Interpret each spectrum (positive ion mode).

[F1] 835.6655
652.600;9999,776.592;3479 [C44H84NNaO6P+ loss of C3H9N],146.982;1104 [C2H5NaO4P+],184.073;431,835.667;292 [C47H93N2NaO6P+ precursor],612.609;269,630.619;219
Result: [M+Na]+ of SM 42:2;O2, C47H93N2O6P. Retention time: 3829 s.

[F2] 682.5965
409.332;9999 [C25H45O4+],383.316;7709 [C23H43O4+],577.518;5307 [C37H69O4+ loss of C4H11NO2],95.086;1874 [C7H11+],265.253;1854 [C18H33O+],109.101;1496 [C8H13+],239.237;1074 [C16H31O+],135.117;1032 [C10H15+],97.101;861 [C7H13+],121.101;831 [C9H13+],123.117;799 [C9H15+],247.242;635 [C18H31+],111.117;529 [C8H15+],149.132;512 [C11H17+],137.133;341,151.148;270,165.164;231,163.148;209,381.300;204,107.086;203
Result: C41H80NO6+; most likely C41H76O6 as [M+NH4]+. No structure assigned. Likely class: Glycerolipids. Retention time: 3852 s.

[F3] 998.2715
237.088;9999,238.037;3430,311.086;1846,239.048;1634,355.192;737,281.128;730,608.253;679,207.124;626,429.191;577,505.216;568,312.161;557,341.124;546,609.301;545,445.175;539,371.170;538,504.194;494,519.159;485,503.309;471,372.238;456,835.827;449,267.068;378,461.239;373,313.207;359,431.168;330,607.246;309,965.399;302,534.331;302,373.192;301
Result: Unknown. Retention time: 3890 s.

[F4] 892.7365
95.086;9999 [C7H11+],91.054;6083 [C7H7+],121.101;6044 [C9H13+],109.101;5639 [C8H13+],119.086;5639 [C9H11+],93.070;5322 [C7H9+],131.086;4768 [C10H11+],105.070;4550 [C8H9+],135.117;4265 [C10H15+],107.086;4152 [C8H11+],133.101;3986 [C10H13+],117.070;3601 [C9H9+],547.471;3430 [C35H63O4+],123.117;3139 [C9H15+],145.101;2907 [C11H13+],184.073;2734 [C9H12O4+•],147.117;2362 [C11H15+],159.117;2231 [C12H15+],129.070;2175 [C10H9+],97.101;2031 [C7H13+],171.117;1975 [C13H15+],143.086;1875 [C11H11+],149.132;1808 [C11H17+],161.132;1776 [C12H17+],157.101;1741 [C12H13+],173.132;1666 [C13H17+],137.133;1654 [C10H17+],201.164;1442 [C15H21+]
Result: C57H98NO6+; most likely C57H94O6 as [M+NH4]+. No structure assigned. Likely class: Glycerolipids. Retention time: 4081 s.

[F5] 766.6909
521.457;9999 [C33H61O4+],493.425;6821 [C31H57O4+],495.441;5522 [C31H59O4+],467.410;4321 [C29H55O4+],549.488;4182 [C35H65O4+],95.086;2888 [C7H11+],577.519;2668 [C37H69O4+ loss of C10H23NO2],109.101;2046 [C8H13+],211.206;1479 [C14H27O+],523.471;1045 [C33H63O4+],123.117;1014 [C9H15+],237.221;978 [C16H29O+],97.101;939 [C7H13+],265.253;931 [C18H33O+],121.101;876 [C9H13+],135.117;826 [C10H15+],137.133;814 [C10H17+],111.117;664 [C8H15+],239.237;660 [C16H31O+],183.174;617 [C12H23O+],155.143;561 [C10H19O+],219.211;359,149.133;325,151.148;293,184.073;283,247.243;278,285.242;230,93.070;203
Result: Level 3: TG 44:1 | C47H88O6 | [M+NH4]+. Retention time: 4083 s.

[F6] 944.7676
599.504;9999 [C39H67O4+],95.086;9335 [C7H11+],119.086;6513 [C9H11+],121.101;6406 [C9H13+],91.054;6157 [C7H7+],133.101;6113 [C10H13+],93.070;5659 [C7H9+],337.274;5507 [C21H37O3+],647.502;5161 [C43H67O4+],105.070;4709 [C8H9+],109.101;4631 [C8H13+],107.086;4060 [C8H11+],203.180;3906 [C15H23+],131.086;3855 [C10H11+],135.117;3518 [C10H15+],147.117;3405 [C11H15+],117.070;3357 [C9H9+],623.501;3220,263.237;3186 [C18H31O+],161.132;2824 [C12H17+],123.117;2661 [C9H15+],145.101;2389 [C11H13+],159.117;2372 [C12H15+],269.227;2307 [C20H29+],149.132;2276 [C11H17+],157.101;2185 [C12H13+],175.147;1911 [C13H19+],171.117;1875 [C13H15+]
Result: Lipid: TG 58:10 (C61H98O6, [M+NH4]+). Only the total of carbons and double bonds is known. Retention time: 4099 s.

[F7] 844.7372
573.487;9999 [C37H65O4+],547.472;5956 [C35H63O4+],95.086;1971 [C7H11+],237.221;1709 [C16H29O+],121.101;1468 [C9H13+],135.117;1362 [C10H15+],109.101;1206 [C8H13+],123.117;1127 [C9H15+],263.237;1059 [C18H31O+],545.456;921 [C35H61O4+],601.519;918 [C39H69O4+],97.101;721 [C7H13+],184.073;715,219.211;699 [C16H27+],149.133;649 [C11H17+],137.133;626 [C10H17+],311.258;599 [C19H35O3+],93.070;465 [C7H9+],107.086;463 [C8H11+],111.117;402 [C8H15+],163.148;397,245.226;337,599.504;281,161.133;268,337.273;250,151.148;245,153.128;238,133.101;233
Result: [M+NH4]+ of TG 50:4, C53H94O6 (rule-based lipid annotation). Sum composition; the individual chains are not resolved. Retention time: 4104 s.

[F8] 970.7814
91.054;9999 [C7H7+],95.086;8378 [C7H11+],93.070;7865 [C7H9+],105.070;7758 [C8H9+],131.086;7270 [C10H11+],119.086;6376 [C9H11+],121.101;5341 [C9H13+],117.070;5029 [C9H9+],133.101;4948 [C10H13+],109.101;4548 [C8H13+],145.101;4160 [C11H13+],107.086;3940 [C8H11+],159.117;2922 [C12H15+],147.117;2417 [C11H15+],135.117;2127 [C10H15+],171.116;2071 [C13H15+],157.101;2012 [C12H13+],129.070;1954 [C10H9+],173.132;1854 [C13H17+],123.117;1819 [C9H15+],161.133;1817 [C12H17+],203.179;1531 [C15H23+],185.132;1346,201.164;1301 [C15H21+],143.086;1289 [C11H11+],183.118;1169 [C14H15+],97.101;1124 [C7H13+],197.132;848 [C15H17+]
Result: Tentative composition C63H104NO6+. Retention time: 4114 s.

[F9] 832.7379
535.472;9999 [C34H63O4+],561.488;8129 [C36H65O4+],547.472;5541 [C35H63O4+],573.488;4719 [C37H65O4+],95.086;3962 [C7H11+],587.503;3320 [C38H67O4+],533.457;3132 [C34H61O4+],109.101;2951 [C8H13+],121.101;2210 [C9H13+],123.117;2174 [C9H15+],135.117;1988 [C10H15+],263.237;1861 [C18H31O+],601.519;1723 [C39H69O4+],575.504;1559 [C37H67O4+],237.221;1461 [C16H29O+],97.101;1418 [C7H13+],559.472;1273 [C36H63O4+],137.133;1239 [C10H17+],184.073;1142,149.133;1084 [C11H17+],111.117;903 [C8H15+],251.237;878 [C17H31O+],107.086;731 [C8H11+],93.070;727 [C7H9+],163.148;704 [C12H19+],245.226;663 [C18H29+],589.520;611 [C38H69O4+],225.221;575 [C15H29O+]
Result: [M+NH4]+ of TG 49:3, C52H94O6 (rule-based lipid annotation). Only the total of carbons and double bonds is known. Retention time: 4134 s.

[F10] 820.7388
547.472;9999 [C35H63O4+],575.503;8837 [C37H67O4+],549.487;7695 [C35H65O4+],523.472;6728 [C33H63O4+],521.457;4472 [C33H61O4+],95.086;3183 [C7H11+],109.101;2359 [C8H13+],123.117;1728 [C9H15+],97.101;1424 [C7H13+],211.206;1349 [C14H27O+],135.117;1251 [C10H15+],237.221;1211 [C16H29O+],121.101;1193 [C9H13+],263.237;1169 [C18H31O+],137.133;1055 [C10H17+],239.237;1003 [C16H31O+],265.253;875 [C18H33O+],111.117;812 [C8H15+],577.519;804 [C37H69O4+],149.133;747 [C11H17+],603.535;689 [C39H71O4+],219.211;522 [C16H27+],285.242;469 [C17H33O3+],93.070;443 [C7H9+],245.227;432 [C18H29+],313.274;426 [C19H37O3+],107.086;417 [C8H11+],163.148;417 [C12H19+]
Result: Level 3: TG 48:2 | C51H94O6 | [M+NH4]+. Retention time: 4159 s.

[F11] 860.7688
561.488;9999 [C36H65O4+],575.503;8305 [C37H67O4+],563.504;8041 [C36H67O4+],589.519;6547 [C38H69O4+],95.086;4165 [C7H11+],601.518;3835 [C39H69O4+],587.503;3051 [C38H67O4+],121.101;2553 [C9H13+],109.101;2447 [C8H13+],135.117;2181 [C10H15+],265.253;1853 [C18H33O+],123.117;1809 [C9H15+],97.101;1664 [C7H13+],263.237;1350 [C18H31O+],149.133;1324 [C11H17+],251.237;1246 [C17H31O+],573.488;1101 [C37H65O4+],111.117;1025 [C8H15+],137.133;1024 [C10H17+],237.221;998 [C16H29O+],107.086;759 [C8H11+],93.070;641 [C7H9+],163.148;618 [C12H19+],151.148;614 [C11H19+],247.242;613 [C18H31+],339.289;584 [C21H39O3+],547.473;555 [C35H63O4+],603.535;544 [C39H71O4+]
Result: triacylglycerol; TG 51:3; C54H98O6; [M+NH4]+. Sum composition; the individual chains are not resolved. Retention time: 4184 s.

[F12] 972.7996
341.305;9999 [C21H41O3+],91.054;8241 [C7H7+],119.086;7074 [C9H11+],651.535;6679 [C43H71O4+],95.086;6533 [C7H11+],203.179;6425 [C15H23+],105.070;6410 [C8H9+],131.085;6386 [C10H11+],133.101;6240 [C10H13+],627.532;4807,93.070;4575 [C7H9+],109.101;4143 [C8H13+],117.070;4025 [C9H9+],145.101;3940 [C11H13+],121.101;3418 [C9H13+],157.101;3254 [C12H13+],107.086;3213 [C8H11+],171.117;3069 [C13H15+],147.117;2817 [C11H15+],129.070;2724 [C10H9+],269.226;2600 [C20H29+],161.133;2512 [C12H17+],201.163;2256 [C15H21+],159.116;2020 [C12H15+],143.085;2003 [C11H11+],185.132;1977 [C14H17+],135.117;1758 [C10H15+],671.505;1732 [C45H67O4+]
Result: Level 3: TG 60:10 | C63H102O6 | [M+NH4]+. Only the total of carbons and double bonds is known. Retention time: 4187 s.

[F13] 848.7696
575.503;9999 [C37H67O4+],549.488;4621 [C35H65O4+],551.503;3508 [C35H67O4+],577.519;3239 [C37H69O4+],95.086;1949 [C7H11+],109.101;1410 [C8H13+],239.237;1121 [C16H31O+],603.534;967 [C39H71O4+],97.101;869 [C7H13+],123.117;848 [C9H15+],265.253;802 [C18H33O+],121.101;750 [C9H13+],135.117;724 [C10H15+],263.237;669 [C18H31O+],137.133;525 [C10H17+],313.274;451 [C19H37O3+],237.221;416 [C16H29O+],111.117;387,149.132;366,547.471;329,163.148;282,93.070;246,247.241;244,219.211;228,107.086;220,151.148;212
Result: Lipid: TG 50:2 (C53H98O6, [M+NH4]+). Only the total of carbons and double bonds is known. Retention time: 4214 s.

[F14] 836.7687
563.504;9999 [C36H67O4+],537.487;5839 [C34H65O4+],577.519;5209 [C37H69O4+],95.086;2269 [C7H11+],551.503;1892 [C35H67O4+],549.488;1669 [C35H65O4+],109.101;1620 [C8H13+],591.535;1124 [C38H71O4+],239.237;1090 [C16H31O+],265.253;1079 [C18H33O+],123.117;1016 [C9H15+],97.101;950 [C7H13+],565.518;807 [C36H69O4+],135.117;707 [C10H15+],111.117;611 [C8H15+],225.221;603 [C15H29O+],121.101;598 [C9H13+],137.132;561 [C10H17+],149.133;388,313.274;365,247.242;343,151.148;325,251.237;319,535.473;256,125.133;255,165.164;247,523.472;247
Result: Lipid: TG 49:1 (C52H98O6, [M+NH4]+). Only the total of carbons and double bonds is known. Retention time: 4227 s.

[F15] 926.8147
627.534;9999 [C41H71O4+],603.532;4921,629.550;4804 [C41H73O4+],95.086;4196 [C7H11+],601.520;2737 [C39H69O4+],121.101;2336 [C9H13+],109.101;1968 [C8H13+],135.117;1929 [C10H15+],265.252;1863 [C18H33O+],97.101;1667 [C7H13+],599.502;1525 [C39H67O4+],123.117;1511 [C9H15+],107.086;1334 [C8H11+],163.148;1276 [C12H19+],93.070;1217 [C7H9+],289.253;1128 [C20H33O+],339.291;1097 [C24H37N+•],149.132;922 [C11H17+],165.164;756 [C12H21+],91.055;671 [C7H7+],111.117;604 [C8H15+],147.117;598 [C11H15+],247.244;584,105.070;582 [C8H9+],161.131;555,133.101;543 [C10H13+],177.163;535 [C13H21+],293.280;527
Result: triacylglycerol; TG 56:5; C59H104O6; [M+NH4]+. Only the total of carbons and double bonds is known. Retention time: 4230 s.

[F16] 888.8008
589.520;9999 [C38H69O4+],603.535;3955 [C39H71O4+],591.535;2274 [C38H71O4+],95.086;2010 [C7H11+],265.253;1871 [C18H33O+],601.519;1831 [C39H69O4+],109.101;1306 [C8H13+],135.117;1269 [C10H15+],121.101;1268 [C9H13+],97.101;1100 [C7H13+],575.504;1004 [C37H67O4+],149.133;703 [C11H17+],123.117;694 [C9H15+],617.550;693 [C40H73O4+],251.237;675 [C17H31O+],111.117;567 [C8H15+],247.242;557 [C18H31+],339.290;518 [C21H39O3+],137.133;478 [C10H17+],615.534;422 [C40H71O4+],263.237;416 [C18H31O+],151.148;345,93.070;337,107.086;317,163.148;306,233.226;241
Result: triacylglycerol; TG 53:3; C56H102O6; [M+NH4]+. Retention time: 4232 s.

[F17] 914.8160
615.535;9999 [C40H71O4+],601.519;9174 [C39H69O4+],617.550;8813 [C40H73O4+],95.086;3562 [C7H11+],109.101;2568 [C8H13+],121.101;2207 [C9H13+],135.117;1981 [C10H15+],265.253;1930 [C18H33O+],263.237;1694 [C18H31O+],123.117;1645 [C9H15+],97.101;1421 [C7H13+],279.268;1355 [C19H35O+],149.133;1346 [C11H17+],107.086;900 [C8H11+],603.534;797 [C39H71O4+],111.117;796 [C8H15+],93.070;764 [C7H9+],137.133;743 [C10H17+],163.148;742 [C12H19+],247.242;693 [C18H31+],339.290;691 [C21H39O3+],151.148;576 [C11H19+],629.550;571 [C41H73O4+],245.226;547 [C18H29+],133.101;530 [C10H13+],353.305;464 [C22H41O3+],161.132;455 [C12H17+],175.148;451 [C13H19+]
Result: triacylglycerol; TG 55:4; C58H104O6; [M+NH4]+. Retention time: 4238 s.

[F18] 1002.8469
91.054;9999 [C7H7+],95.086;7914 [C7H11+],105.070;7250 [C8H9+],119.086;6865 [C9H11+],131.086;6567 [C10H11+],93.070;6049 [C7H9+],109.101;4782 [C8H13+],121.101;4746 [C9H13+],117.070;4577 [C9H9+],145.102;4467 [C11H13+],133.101;4179 [C10H13+],107.086;3574 [C8H11+],147.117;3530 [C11H15+],135.117;3393 [C10H15+],159.117;2407 [C12H15+],203.179;2340 [C15H23+],123.117;2223 [C9H15+],143.086;2087 [C11H11+],129.070;2016 [C10H9+],161.133;1933 [C12H17+],171.116;1847 [C13H15+],173.133;1813 [C13H17+],201.164;1813 [C15H21+],185.132;1764 [C14H17+],157.101;1598 [C12H13+],97.102;1546 [C7H13+],175.148;1380 [C13H19+],315.267;1055
Result: C65H112NO6+; most likely C65H108O6 as [M+NH4]+. No structure assigned. Likely class: Glycerolipids. Retention time: 4239 s.

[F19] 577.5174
577.519;9999 [C37H69O4+ precursor],95.086;5463 [C7H11+],109.101;3952 [C8H13+],97.101;2450 [C7H13+],135.117;2214 [C10H15+],265.253;2197 [C18H33O+],121.101;2141 [C9H13+],123.117;2032 [C9H15+],239.237;1451 [C16H31O+],149.133;1150 [C11H17+],111.117;1088 [C8H15+],247.242;1033 [C18H31+],137.133;864 [C10H17+],107.086;630 [C8H11+],151.148;618 [C11H19+],93.070;605 [C7H9+],165.164;511 [C12H21+],163.148;425 [C12H19+],153.128;313 [C10H17O+],125.133;310 [C9H17+],221.226;281 [C16H29+],139.112;235 [C9H15O+],99.081;217,111.081;211,96.089;179,110.105;166,266.256;166,177.164;161
Result: The ion is C37H69O4+. Likely class: Glycerolipids. Retention time: 4259 s.

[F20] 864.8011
591.535;9999 [C38H71O4+],565.519;8598 [C36H69O4+],577.519;8349 [C37H69O4+],95.086;2622 [C7H11+],109.101;1830 [C8H13+],265.253;1450 [C18H33O+],97.101;1344 [C7H13+],563.504;1216 [C36H67O4+],123.117;1119 [C9H15+],239.237;1034 [C16H31O+],605.550;758 [C39H73O4+],135.117;757 [C10H15+],551.504;695 [C35H67O4+],137.133;663 [C10H17+],121.101;651 [C9H13+],111.117;619 [C8H15+],247.242;471 [C18H31+],151.148;422 [C11H19+],149.133;393,549.487;371,313.274;365,253.253;343,327.288;303,125.133;292,165.164;265,619.565;248,593.550;240,579.533;216
Result: Lipid: TG 51:1 (C54H102O6, [M+NH4]+). Only the total of carbons and double bonds is known. Retention time: 4270 s.

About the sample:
Sample origin: Mus musculus
Instrument: LTQ Orbitrap Velos Pro
Method: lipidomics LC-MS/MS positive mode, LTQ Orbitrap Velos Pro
Material: lung
Time: 4 days
Dataset: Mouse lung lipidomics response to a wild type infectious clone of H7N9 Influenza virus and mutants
Keywords: omics, lipidomics, H7N9
